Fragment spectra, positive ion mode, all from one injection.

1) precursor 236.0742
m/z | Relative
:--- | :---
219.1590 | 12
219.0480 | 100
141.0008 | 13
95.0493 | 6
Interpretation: Assigned ions: 219.0480 C12H11O2S+, 141.0008 C6H5O2S+. Diphenylsulfone, O=S(=O)(c1ccccc1)c1ccccc1; C12H10O2S, [M+NH4]+. No standard was run. Class: Benzene and substituted derivatives. RT 566 s. Collision energy 30.
Candidates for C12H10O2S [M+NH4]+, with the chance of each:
0.95 Diphenylsulfone, O=S(=O)(c1ccccc1)c1ccccc1
0.05 other

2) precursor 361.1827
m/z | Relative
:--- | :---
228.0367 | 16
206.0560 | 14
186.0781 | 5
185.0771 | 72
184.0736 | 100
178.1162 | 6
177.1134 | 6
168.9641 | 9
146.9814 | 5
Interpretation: Unassigned. RT 566 s. Collision energy 30.

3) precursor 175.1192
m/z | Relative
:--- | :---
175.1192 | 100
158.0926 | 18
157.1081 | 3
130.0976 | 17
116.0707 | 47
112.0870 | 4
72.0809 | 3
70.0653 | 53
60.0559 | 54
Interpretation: Assigned ions: 158.0926 C6H12N3O2+, 130.0976 C5H12N3O+, 116.0707 C5H10NO2+, 70.0653 C4H8N+. Neutral formula C6H14N4O2 ([M+H]+); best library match Arginine, SMILES NC(N)=NCCCC(N)C(=O)O. Compound class: Carboxylic acids and derivatives. RT 567 s. Collision energy 30.

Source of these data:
Sample origin: Arabidopsis thaliana
MS platform: Thermo Q Exactive HF hybrid Orbitrap
Method: HILIC amide, positive mode
Material: plant tissue
Project: Arabidopsis Nit1 knockout metabolomics
Accession: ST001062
